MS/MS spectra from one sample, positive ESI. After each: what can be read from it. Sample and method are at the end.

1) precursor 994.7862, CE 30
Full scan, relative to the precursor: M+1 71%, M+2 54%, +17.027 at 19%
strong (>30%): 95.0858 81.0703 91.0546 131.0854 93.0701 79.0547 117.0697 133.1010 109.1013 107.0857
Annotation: Best ion formula, uncertain: C65H104NO6+. RT = 19.0 min.
Assigned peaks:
- m/z 79.0547 C6H7+
- m/z 81.0703 C6H9+
- m/z 91.0546 C7H7+
- m/z 93.0701 C7H9+
- m/z 95.0858 C7H11+
- m/z 107.0857 C8H11+
- m/z 109.1013 C8H13+
- m/z 117.0697 C9H9+
- m/z 131.0854 C10H11+
- m/z 133.1010 C10H13+

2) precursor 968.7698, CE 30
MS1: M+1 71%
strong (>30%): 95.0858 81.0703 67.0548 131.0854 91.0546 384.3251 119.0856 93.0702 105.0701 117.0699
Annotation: Ion formula C63H102NO6+; adduct and structure open. Class: Glycerolipids. RT = 19.0 min.
Assigned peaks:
- m/z 67.0548 C5H7+
- m/z 81.0703 C6H9+
- m/z 91.0546 C7H7+
- m/z 93.0702 C7H9+
- m/z 95.0858 C7H11+
- m/z 105.0701 C8H9+
- m/z 117.0699 C9H9+
- m/z 119.0856 C9H11+
- m/z 131.0854 C10H11+

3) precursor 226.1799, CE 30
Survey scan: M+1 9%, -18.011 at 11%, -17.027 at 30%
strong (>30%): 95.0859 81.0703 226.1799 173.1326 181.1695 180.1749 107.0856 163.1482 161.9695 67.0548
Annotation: Ion formula C13H24NO2+; adduct and structure open. RT = 19.0 min.
Assigned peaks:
- m/z 67.0548 C5H7+ loss of C8H17NO2
- m/z 81.0703 C6H9+ loss of C7H15NO2
- m/z 95.0859 C7H11+ loss of C6H13NO2
- m/z 107.0856 C8H11+ loss of C5H13NO2
- m/z 163.1482 C12H19+ loss of CH5NO2
- m/z 173.1326 C13H17+ loss of 2 H2O + NH3
- m/z 180.1749 C12H22N+ loss of CH2O2
- m/z 226.1799 C13H24NO2+ (precursor)

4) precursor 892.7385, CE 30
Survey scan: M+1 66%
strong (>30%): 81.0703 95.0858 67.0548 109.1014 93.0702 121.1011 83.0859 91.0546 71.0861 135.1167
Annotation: C57H98NO6+; most likely C57H94O6 as [M+NH4]+. No structure assigned. Class: Glycerolipids. RT = 19.0 min.
Assigned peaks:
- m/z 67.0548 C5H7+
- m/z 71.0861 C5H11+
- m/z 81.0703 C6H9+
- m/z 83.0859 C6H11+
- m/z 91.0546 C7H7+
- m/z 93.0702 C7H9+
- m/z 95.0858 C7H11+
- m/z 109.1014 C8H13+
- m/z 121.1011 C9H13+
- m/z 135.1167 C10H15+

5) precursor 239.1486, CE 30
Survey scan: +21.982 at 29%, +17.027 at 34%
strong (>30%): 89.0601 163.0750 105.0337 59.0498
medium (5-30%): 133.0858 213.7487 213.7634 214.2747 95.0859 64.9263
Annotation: Ion formula C10H23O6+; adduct and structure open. May be an in-source fragment. RT = 19.0 min.
Assigned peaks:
- m/z 59.0498 C3H7O+ loss of C7H16O5
- m/z 89.0601 C4H9O2+ loss of C6H14O4
- m/z 95.0859 C7H11+ loss of C3H12O6
- m/z 105.0337 C7H5O+ loss of C3H18O5
- m/z 133.0858 C6H13O3+ loss of C4H10O3

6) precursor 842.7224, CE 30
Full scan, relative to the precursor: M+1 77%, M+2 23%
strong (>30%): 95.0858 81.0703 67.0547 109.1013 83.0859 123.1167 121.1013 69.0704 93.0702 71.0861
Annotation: Best ion formula, uncertain: C53H96NO6+. RT = 19.0 min.
Assigned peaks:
- m/z 67.0547 C5H7+
- m/z 69.0704 C5H9+
- m/z 71.0861 C5H11+
- m/z 81.0703 C6H9+
- m/z 83.0859 C6H11+
- m/z 93.0702 C7H9+
- m/z 95.0858 C7H11+
- m/z 109.1013 C8H13+
- m/z 121.1013 C9H13+
- m/z 123.1167 C9H15+

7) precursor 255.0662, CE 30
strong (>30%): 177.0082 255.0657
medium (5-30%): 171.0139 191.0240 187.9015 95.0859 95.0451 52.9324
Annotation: Not annotated. RT = 19.0 min

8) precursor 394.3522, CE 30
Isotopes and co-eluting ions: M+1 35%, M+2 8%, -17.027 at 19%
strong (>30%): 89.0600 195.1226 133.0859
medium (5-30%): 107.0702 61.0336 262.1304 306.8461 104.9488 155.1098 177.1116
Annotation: C21H48NO5+; most likely C21H44O5 as [M+NH4]+. No structure assigned. Class: Organooxygen compounds. RT = 19.1 min.
Structure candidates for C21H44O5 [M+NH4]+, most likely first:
- 2-[2-[2-(2-tridecoxyethoxy)ethoxy]ethoxy]ethanol, CCCCCCCCCCCCCOCCOCCOCCOCCO, p=0.09
- 2-[2-[2-(2-tridecan-7-yloxyethoxy)ethoxy]ethoxy]ethanol, CCCCCCC(CCCCCC)OCCOCCOCCOCCO, p=0.06
- CCCCCCCCCCCC(C)OCCOCCOCCOCCO (in silico), p=0.04
- not listed, p=0.81
Assigned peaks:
- m/z 107.0702 C4H11O3+
- m/z 195.1226 C8H19O5+ loss of C13H29N

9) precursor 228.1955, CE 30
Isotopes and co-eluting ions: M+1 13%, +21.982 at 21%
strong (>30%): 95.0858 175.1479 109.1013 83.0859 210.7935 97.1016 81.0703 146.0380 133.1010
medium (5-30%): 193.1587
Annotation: Ion formula C13H26NO2+; adduct and structure open. Class: Fatty Acyls. RT = 19.1 min.
Assigned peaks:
- m/z 81.0703 C6H9+ loss of C7H17NO2
- m/z 83.0859 C6H11+ loss of C7H15NO2
- m/z 95.0858 C7H11+ loss of C6H15NO2
- m/z 97.1016 C7H13+ loss of C6H13NO2
- m/z 109.1013 C8H13+ loss of C5H13NO2
- m/z 133.1010 C10H13+ loss of C3H13NO2
- m/z 175.1479 C13H19+ loss of 2 H2O + NH3
- m/z 193.1587 C13H21O+ loss of H2O + NH3

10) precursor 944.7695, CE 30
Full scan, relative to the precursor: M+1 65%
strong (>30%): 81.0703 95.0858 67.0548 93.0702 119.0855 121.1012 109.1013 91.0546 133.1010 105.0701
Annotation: C61H102NO6+; most likely C61H98O6 as [M+NH4]+. No structure assigned. Class: Glycerolipids. RT = 19.1 min.
Assigned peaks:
- m/z 67.0548 C5H7+
- m/z 81.0703 C6H9+
- m/z 91.0546 C7H7+
- m/z 93.0702 C7H9+
- m/z 95.0858 C7H11+
- m/z 105.0701 C8H9+
- m/z 109.1013 C8H13+
- m/z 119.0855 C9H11+
- m/z 121.1012 C9H13+
- m/z 133.1010 C10H13+

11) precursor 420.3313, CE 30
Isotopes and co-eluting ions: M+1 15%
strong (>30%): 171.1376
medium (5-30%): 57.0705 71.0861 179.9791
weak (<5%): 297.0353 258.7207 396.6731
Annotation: C22H46NO6+; most likely C22H42O6 as [M+NH4]+. No structure assigned. RT = 19.2 min.
Structure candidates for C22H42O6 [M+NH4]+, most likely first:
- Triethylene glycol bis(2-ethylhexanoate), CCCCC(CC)C(=O)OCCOCCOCCOC(=O)C(CC)CCCC, p=0.22
- not listed, p=0.78
Assigned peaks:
- m/z 57.0705 C4H9+
- m/z 71.0861 C5H11+
- m/z 171.1376 C10H19O2+

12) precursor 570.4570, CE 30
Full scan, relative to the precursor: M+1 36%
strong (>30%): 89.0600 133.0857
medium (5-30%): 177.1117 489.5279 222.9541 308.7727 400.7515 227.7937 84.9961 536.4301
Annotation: C29H64NO9+; most likely C29H60O9 as [M+NH4]+. No structure assigned. Class: Organooxygen compounds. RT = 19.2 min.
Structure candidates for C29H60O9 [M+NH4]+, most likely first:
- CCCCCCCCCCCC(C)OCCOCCOCCOCCOCCOCCOCCOCCO, p=0.26
- CCCCCCCCCCCCCOCCOCCOCCOCCOCCOCCOCCOCCO, p=0.14
- CCCCCCCCCCC(CC)OCCOCCOCCOCCOCCOCCOCCOCCO (in silico), p=0.04
- CCCCCCC(CCCCCC)OCCOCCOCCOCCOCCOCCOCCOCCO (in silico), p=0.03
- not listed, p=0.53
Assigned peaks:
- m/z 89.0600 C4H9O2+
- m/z 133.0857 C6H13O3+
- m/z 177.1117 C8H17O4+

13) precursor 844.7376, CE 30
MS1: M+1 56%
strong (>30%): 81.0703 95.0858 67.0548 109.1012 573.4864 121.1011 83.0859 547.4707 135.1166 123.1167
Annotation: Level 3: TG 50:4 | C53H94O6 | [M+NH4]+. RT = 19.2 min.
Assigned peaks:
- m/z 67.0548 C5H7+
- m/z 81.0703 C6H9+
- m/z 83.0859 C6H11+
- m/z 95.0858 C7H11+
- m/z 109.1012 C8H13+
- m/z 121.1011 C9H13+
- m/z 123.1167 C9H15+
- m/z 135.1166 C10H15+

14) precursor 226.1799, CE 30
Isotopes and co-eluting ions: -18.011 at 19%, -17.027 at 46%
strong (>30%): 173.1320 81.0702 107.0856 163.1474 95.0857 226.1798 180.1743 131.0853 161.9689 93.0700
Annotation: Ion formula C13H24NO2+; adduct and structure open. RT = 19.2 min.
Assigned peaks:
- m/z 81.0702 C6H9+ loss of C7H15NO2
- m/z 93.0700 C7H9+ loss of C6H15NO2
- m/z 95.0857 C7H11+ loss of C6H13NO2
- m/z 107.0856 C8H11+ loss of C5H13NO2
- m/z 131.0853 C10H11+ loss of C3H13NO2
- m/z 163.1474 C12H19+ loss of CH5NO2
- m/z 173.1320 C13H17+ loss of 2 H2O + NH3
- m/z 180.1743 C12H22N+ loss of CH2O2
- m/z 226.1798 C13H24NO2+ (precursor)

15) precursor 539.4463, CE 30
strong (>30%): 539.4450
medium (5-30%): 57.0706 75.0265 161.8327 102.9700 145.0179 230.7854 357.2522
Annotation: Unassigned. RT = 19.2 min

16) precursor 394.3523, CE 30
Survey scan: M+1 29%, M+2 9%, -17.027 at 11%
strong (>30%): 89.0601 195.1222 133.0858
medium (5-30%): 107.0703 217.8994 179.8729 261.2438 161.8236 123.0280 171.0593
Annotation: C21H48NO5+; most likely C21H44O5 as [M+NH4]+. No structure assigned. Class: Organooxygen compounds. RT = 19.2 min.
Structure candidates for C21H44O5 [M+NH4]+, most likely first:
- 2-[2-[2-(2-tridecoxyethoxy)ethoxy]ethoxy]ethanol, CCCCCCCCCCCCCOCCOCCOCCOCCO, p=0.09
- 2-[2-[2-(2-tridecan-7-yloxyethoxy)ethoxy]ethoxy]ethanol, CCCCCCC(CCCCCC)OCCOCCOCCOCCO, p=0.06
- CCCCCCCCCCCC(C)OCCOCCOCCOCCO (in silico), p=0.04
- not listed, p=0.81
Assigned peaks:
- m/z 107.0703 C4H11O3+
- m/z 123.0280 C3H7O5+
- m/z 195.1222 C8H19O5+ loss of C13H29N

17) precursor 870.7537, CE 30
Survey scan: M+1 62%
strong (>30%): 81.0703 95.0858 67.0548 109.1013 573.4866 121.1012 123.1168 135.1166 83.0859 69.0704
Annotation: Level 3: TG 52:5 | C55H96O6 | [M+NH4]+. Sum composition; the individual chains are not resolved. RT = 19.3 min.
Assigned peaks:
- m/z 67.0548 C5H7+
- m/z 69.0704 C5H9+
- m/z 81.0703 C6H9+
- m/z 83.0859 C6H11+
- m/z 95.0858 C7H11+
- m/z 109.1013 C8H13+
- m/z 121.1012 C9H13+
- m/z 123.1168 C9H15+
- m/z 135.1166 C10H15+
- m/z 573.4866 C37H65O4+

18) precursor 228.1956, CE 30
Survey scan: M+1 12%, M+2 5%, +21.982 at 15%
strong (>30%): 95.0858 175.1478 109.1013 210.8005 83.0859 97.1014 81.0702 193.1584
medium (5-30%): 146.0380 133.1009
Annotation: Ion formula C13H26NO2+; adduct and structure open. RT = 19.3 min.
Assigned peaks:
- m/z 81.0702 C6H9+ loss of C7H17NO2
- m/z 83.0859 C6H11+ loss of C7H15NO2
- m/z 95.0858 C7H11+ loss of C6H15NO2
- m/z 97.1014 C7H13+ loss of C6H13NO2
- m/z 109.1013 C8H13+ loss of C5H13NO2
- m/z 133.1009 C10H13+ loss of C3H13NO2
- m/z 175.1478 C13H19+ loss of 2 H2O + NH3
- m/z 193.1584 C13H21O+ loss of H2O + NH3

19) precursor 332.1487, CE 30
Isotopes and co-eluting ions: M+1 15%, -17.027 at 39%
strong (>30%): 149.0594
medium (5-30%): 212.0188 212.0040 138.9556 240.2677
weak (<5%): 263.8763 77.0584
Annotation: Ion formula C18H22NO5+; adduct and structure open. RT = 19.3 min.
Assigned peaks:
- m/z 149.0594 C9H9O2+ loss of C9H13NO3

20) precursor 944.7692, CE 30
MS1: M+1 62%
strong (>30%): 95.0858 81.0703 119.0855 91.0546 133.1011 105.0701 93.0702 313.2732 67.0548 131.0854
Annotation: C61H102NO6+; most likely C61H98O6 as [M+NH4]+. No structure assigned. Class: Glycerolipids. RT = 19.3 min.
Assigned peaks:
- m/z 67.0548 C5H7+
- m/z 81.0703 C6H9+
- m/z 91.0546 C7H7+
- m/z 93.0702 C7H9+
- m/z 95.0858 C7H11+
- m/z 105.0701 C8H9+
- m/z 119.0855 C9H11+
- m/z 131.0854 C10H11+
- m/z 133.1011 C10H13+
- m/z 313.2732 C19H37O3+

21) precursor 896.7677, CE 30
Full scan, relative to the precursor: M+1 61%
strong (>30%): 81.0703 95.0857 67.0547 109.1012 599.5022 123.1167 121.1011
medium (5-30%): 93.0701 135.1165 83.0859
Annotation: triacylglycerol; TG 54:6; C57H98O6; [M+NH4]+. Only the total of carbons and double bonds is known. RT = 19.3 min.
Assigned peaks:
- m/z 67.0547 C5H7+
- m/z 81.0703 C6H9+
- m/z 83.0859 C6H11+
- m/z 93.0701 C7H9+
- m/z 95.0857 C7H11+
- m/z 109.1012 C8H13+
- m/z 121.1011 C9H13+
- m/z 123.1167 C9H15+
- m/z 135.1165 C10H15+
- m/z 599.5022 C39H67O4+

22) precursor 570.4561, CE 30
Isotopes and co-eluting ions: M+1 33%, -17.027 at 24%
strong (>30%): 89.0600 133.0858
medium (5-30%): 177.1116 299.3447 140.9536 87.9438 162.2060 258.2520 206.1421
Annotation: C29H64NO9+; most likely C29H60O9 as [M+NH4]+. No structure assigned. Class: Organooxygen compounds. RT = 19.4 min.
Structure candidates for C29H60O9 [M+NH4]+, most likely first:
- CCCCCCCCCCCC(C)OCCOCCOCCOCCOCCOCCOCCOCCO, p=0.26
- CCCCCCCCCCCCCOCCOCCOCCOCCOCCOCCOCCOCCO, p=0.14
- CCCCCCCCCCC(CC)OCCOCCOCCOCCOCCOCCOCCOCCO (in silico), p=0.04
- CCCCCCC(CCCCCC)OCCOCCOCCOCCOCCOCCOCCOCCO (in silico), p=0.03
- not listed, p=0.53
Assigned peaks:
- m/z 89.0600 C4H9O2+
- m/z 133.0858 C6H13O3+
- m/z 177.1116 C8H17O4+

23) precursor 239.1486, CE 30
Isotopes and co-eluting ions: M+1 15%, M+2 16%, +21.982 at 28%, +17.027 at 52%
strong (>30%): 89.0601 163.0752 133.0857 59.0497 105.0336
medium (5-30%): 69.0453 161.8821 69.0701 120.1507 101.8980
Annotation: Ion formula C10H23O6+; adduct and structure open. May be an in-source fragment. RT = 19.4 min.
Assigned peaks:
- m/z 59.0497 C3H7O+ loss of C7H16O5
- m/z 69.0701 C5H9+ loss of C5H14O6
- m/z 89.0601 C4H9O2+ loss of C6H14O4
- m/z 105.0336 C7H5O+ loss of C3H18O5
- m/z 133.0857 C6H13O3+ loss of C4H10O3

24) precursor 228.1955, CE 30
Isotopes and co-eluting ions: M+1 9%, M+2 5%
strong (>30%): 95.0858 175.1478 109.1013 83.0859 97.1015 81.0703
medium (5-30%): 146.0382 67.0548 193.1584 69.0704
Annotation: Ion formula C13H26NO2+; adduct and structure open. Class: Fatty Acyls. RT = 19.4 min.
Assigned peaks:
- m/z 67.0548 C5H7+ loss of C8H19NO2
- m/z 69.0704 C5H9+ loss of C8H17NO2
- m/z 81.0703 C6H9+ loss of C7H17NO2
- m/z 83.0859 C6H11+ loss of C7H15NO2
- m/z 95.0858 C7H11+ loss of C6H15NO2
- m/z 97.1015 C7H13+ loss of C6H13NO2
- m/z 109.1013 C8H13+ loss of C5H13NO2
- m/z 175.1478 C13H19+ loss of 2 H2O + NH3
- m/z 193.1584 C13H21O+ loss of H2O + NH3

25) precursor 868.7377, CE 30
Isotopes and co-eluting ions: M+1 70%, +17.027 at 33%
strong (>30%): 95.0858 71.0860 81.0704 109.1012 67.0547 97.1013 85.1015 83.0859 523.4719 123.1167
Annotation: C55H98NO6+; most likely C55H94O6 as [M+NH4]+. No structure assigned. Class: Glycerolipids. RT = 19.4 min.
Assigned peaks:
- m/z 67.0547 C5H7+
- m/z 71.0860 C5H11+
- m/z 81.0704 C6H9+
- m/z 83.0859 C6H11+
- m/z 85.1015 C6H13+
- m/z 95.0858 C7H11+
- m/z 97.1013 C7H13+
- m/z 109.1012 C8H13+
- m/z 123.1167 C9H15+
- m/z 523.4719 C33H63O4+

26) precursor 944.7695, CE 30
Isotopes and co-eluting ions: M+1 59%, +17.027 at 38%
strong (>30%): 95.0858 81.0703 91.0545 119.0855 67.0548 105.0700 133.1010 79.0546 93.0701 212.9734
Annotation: C61H102NO6+; most likely C61H98O6 as [M+NH4]+. No structure assigned. Class: Glycerolipids. RT = 19.5 min.
Assigned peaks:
- m/z 67.0548 C5H7+
- m/z 79.0546 C6H7+
- m/z 81.0703 C6H9+
- m/z 91.0545 C7H7+
- m/z 93.0701 C7H9+
- m/z 95.0858 C7H11+
- m/z 105.0700 C8H9+
- m/z 119.0855 C9H11+
- m/z 133.1010 C10H13+

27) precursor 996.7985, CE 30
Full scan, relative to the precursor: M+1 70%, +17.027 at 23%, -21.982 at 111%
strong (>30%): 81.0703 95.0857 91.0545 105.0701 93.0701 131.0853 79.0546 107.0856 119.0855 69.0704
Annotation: Ion formula C65H106NO6+; adduct and structure open. Class: Glycerolipids. RT = 19.5 min.
Assigned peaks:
- m/z 69.0704 C5H9+
- m/z 79.0546 C6H7+
- m/z 81.0703 C6H9+
- m/z 91.0545 C7H7+
- m/z 93.0701 C7H9+
- m/z 95.0857 C7H11+
- m/z 105.0701 C8H9+
- m/z 107.0856 C8H11+
- m/z 119.0855 C9H11+
- m/z 131.0853 C10H11+

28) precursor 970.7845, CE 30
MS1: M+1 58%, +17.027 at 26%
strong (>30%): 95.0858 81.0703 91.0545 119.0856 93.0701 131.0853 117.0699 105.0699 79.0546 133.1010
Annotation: Best ion formula, uncertain: C63H104NO6+. RT = 19.5 min.
Assigned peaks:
- m/z 79.0546 C6H7+
- m/z 81.0703 C6H9+
- m/z 91.0545 C7H7+
- m/z 93.0701 C7H9+
- m/z 95.0858 C7H11+
- m/z 105.0699 C8H9+
- m/z 117.0699 C9H9+
- m/z 119.0856 C9H11+
- m/z 131.0853 C10H11+
- m/z 133.1010 C10H13+

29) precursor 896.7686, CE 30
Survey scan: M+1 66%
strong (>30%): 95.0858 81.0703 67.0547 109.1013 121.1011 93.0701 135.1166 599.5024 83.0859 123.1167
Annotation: [M+NH4]+ of TG 54:6, C57H98O6 (rule-based lipid annotation). Sum composition; the individual chains are not resolved. RT = 19.5 min.
Assigned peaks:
- m/z 67.0547 C5H7+
- m/z 81.0703 C6H9+
- m/z 83.0859 C6H11+
- m/z 93.0701 C7H9+
- m/z 95.0858 C7H11+
- m/z 109.1013 C8H13+
- m/z 121.1011 C9H13+
- m/z 123.1167 C9H15+
- m/z 135.1166 C10H15+
- m/z 599.5024 C39H67O4+

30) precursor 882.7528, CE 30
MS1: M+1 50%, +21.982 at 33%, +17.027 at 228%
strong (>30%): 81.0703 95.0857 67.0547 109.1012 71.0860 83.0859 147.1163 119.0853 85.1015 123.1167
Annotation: C56H100NO6+; most likely C56H96O6 as [M+NH4]+. No structure assigned. Class: Glycerolipids. RT = 19.5 min.
Assigned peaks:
- m/z 67.0547 C5H7+
- m/z 71.0860 C5H11+
- m/z 81.0703 C6H9+
- m/z 83.0859 C6H11+
- m/z 85.1015 C6H13+
- m/z 95.0857 C7H11+
- m/z 109.1012 C8H13+
- m/z 119.0853 C9H11+
- m/z 123.1167 C9H15+
- m/z 147.1163 C11H15+

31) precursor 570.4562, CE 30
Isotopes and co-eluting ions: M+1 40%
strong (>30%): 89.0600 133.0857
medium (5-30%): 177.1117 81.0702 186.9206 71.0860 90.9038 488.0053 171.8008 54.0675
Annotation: C29H64NO9+; most likely C29H60O9 as [M+NH4]+. No structure assigned. Class: Organooxygen compounds. RT = 19.5 min.
Structure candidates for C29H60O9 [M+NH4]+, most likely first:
- CCCCCCCCCCCC(C)OCCOCCOCCOCCOCCOCCOCCOCCO, p=0.26
- CCCCCCCCCCCCCOCCOCCOCCOCCOCCOCCOCCOCCO, p=0.14
- CCCCCCCCCCC(CC)OCCOCCOCCOCCOCCOCCOCCOCCO (in silico), p=0.04
- CCCCCCC(CCCCCC)OCCOCCOCCOCCOCCOCCOCCOCCO (in silico), p=0.03
- not listed, p=0.53
Assigned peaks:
- m/z 71.0860 C5H11+
- m/z 81.0702 C6H9+
- m/z 89.0600 C4H9O2+
- m/z 133.0857 C6H13O3+
- m/z 177.1117 C8H17O4+

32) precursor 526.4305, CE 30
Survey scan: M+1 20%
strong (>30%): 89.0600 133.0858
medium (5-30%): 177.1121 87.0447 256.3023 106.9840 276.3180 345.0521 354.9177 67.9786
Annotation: C27H60NO8+; most likely C27H56O8 as [M+NH4]+. No structure assigned. Class: Organooxygen compounds. RT = 19.5 min.
Structure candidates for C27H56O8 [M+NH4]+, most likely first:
- CCCCCCCCCCCCCOCCOCCOCCOCCOCCOCCOCCO, p=0.19
- CCCCCCCCCCCC(C)OCCOCCOCCOCCOCCOCCOCCO (in silico), p=0.10
- not listed, p=0.71
Assigned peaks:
- m/z 87.0447 C4H7O2+

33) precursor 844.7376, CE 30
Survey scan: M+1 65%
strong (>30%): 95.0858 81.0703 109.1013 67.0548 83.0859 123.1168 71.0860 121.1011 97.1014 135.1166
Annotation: Best ion formula, uncertain: C53H98NO6+. RT = 19.5 min.
Assigned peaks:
- m/z 67.0548 C5H7+
- m/z 71.0860 C5H11+
- m/z 81.0703 C6H9+
- m/z 83.0859 C6H11+
- m/z 95.0858 C7H11+
- m/z 97.1014 C7H13+
- m/z 109.1013 C8H13+
- m/z 121.1011 C9H13+
- m/z 123.1168 C9H15+
- m/z 135.1166 C10H15+

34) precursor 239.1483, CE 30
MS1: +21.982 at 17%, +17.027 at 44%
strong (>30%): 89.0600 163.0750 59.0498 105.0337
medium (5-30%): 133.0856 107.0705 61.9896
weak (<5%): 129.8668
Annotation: Ion formula C10H23O6+; adduct and structure open. May be an in-source fragment. RT = 19.5 min.
Assigned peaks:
- m/z 59.0498 C3H7O+ loss of C7H16O5
- m/z 89.0600 C4H9O2+ loss of C6H14O4
- m/z 105.0337 C7H5O+ loss of C3H18O5
- m/z 107.0705 C4H11O3+ loss of C6H12O3
- m/z 133.0856 C6H13O3+ loss of C4H10O3

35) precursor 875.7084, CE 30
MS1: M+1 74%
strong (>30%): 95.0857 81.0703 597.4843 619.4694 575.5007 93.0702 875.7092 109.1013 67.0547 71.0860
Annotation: C55H96NaO6+; most likely C55H96O6 as [M+Na]+. No structure assigned. Class: Glycerolipids. RT = 19.6 min.
Assigned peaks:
- m/z 67.0547 C5H7+
- m/z 71.0860 C5H11+
- m/z 81.0703 C6H9+
- m/z 93.0702 C7H9+
- m/z 95.0857 C7H11+
- m/z 109.1013 C8H13+
- m/z 575.5007 C35H68NaO4+
- m/z 597.4843 C37H66NaO4+
- m/z 619.4694 C39H64NaO4+
- m/z 875.7092 C55H96NaO6+ (precursor)

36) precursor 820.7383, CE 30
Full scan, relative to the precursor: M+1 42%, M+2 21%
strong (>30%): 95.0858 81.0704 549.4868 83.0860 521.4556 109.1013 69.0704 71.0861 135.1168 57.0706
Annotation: Lipid: TG 48:2 (C51H94O6, [M+NH4]+). RT = 19.6 min.
Assigned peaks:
- m/z 57.0706 C4H9+
- m/z 69.0704 C5H9+
- m/z 71.0861 C5H11+
- m/z 81.0704 C6H9+
- m/z 83.0860 C6H11+
- m/z 95.0858 C7H11+
- m/z 109.1013 C8H13+
- m/z 135.1168 C10H15+
- m/z 521.4556 C33H61O4+
- m/z 549.4868 C35H65O4+

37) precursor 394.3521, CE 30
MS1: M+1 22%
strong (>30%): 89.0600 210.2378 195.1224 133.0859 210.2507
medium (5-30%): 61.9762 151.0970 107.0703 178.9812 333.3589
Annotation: C21H48NO5+; most likely C21H44O5 as [M+NH4]+. No structure assigned. Class: Organooxygen compounds. RT = 19.6 min.
Structure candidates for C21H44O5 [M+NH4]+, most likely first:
- 2-[2-[2-(2-tridecoxyethoxy)ethoxy]ethoxy]ethanol, CCCCCCCCCCCCCOCCOCCOCCOCCO, p=0.08
- 2-[2-[2-(2-tridecan-7-yloxyethoxy)ethoxy]ethoxy]ethanol, CCCCCCC(CCCCCC)OCCOCCOCCOCCO, p=0.06
- CCCCCCCCCCCC(C)OCCOCCOCCOCCO (in silico), p=0.04
- not listed, p=0.82
Assigned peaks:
- m/z 107.0703 C4H11O3+
- m/z 151.0970 C6H15O4+
- m/z 195.1224 C8H19O5+ loss of C13H29N

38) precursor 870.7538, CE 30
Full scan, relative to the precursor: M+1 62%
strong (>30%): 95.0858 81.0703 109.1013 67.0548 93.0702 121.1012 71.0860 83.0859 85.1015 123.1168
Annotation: triacylglycerol; TG 52:5; C55H96O6; [M+NH4]+. RT = 19.6 min.
Assigned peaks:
- m/z 67.0548 C5H7+
- m/z 71.0860 C5H11+
- m/z 81.0703 C6H9+
- m/z 83.0859 C6H11+
- m/z 85.1015 C6H13+
- m/z 93.0702 C7H9+
- m/z 95.0858 C7H11+
- m/z 109.1013 C8H13+
- m/z 121.1012 C9H13+
- m/z 123.1168 C9H15+

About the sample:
Instrument: Thermo Q Exactive HF-X Orbitrap
Run details: run type: pooled QC; method: reversed phase C30, polarity switching; material: Blood (plasma); sec fraction: QC Pool; chromatography: Reversed phase; Thermo Accucore C30 (150 x 2.1 mm, 2.6 µm)
Study: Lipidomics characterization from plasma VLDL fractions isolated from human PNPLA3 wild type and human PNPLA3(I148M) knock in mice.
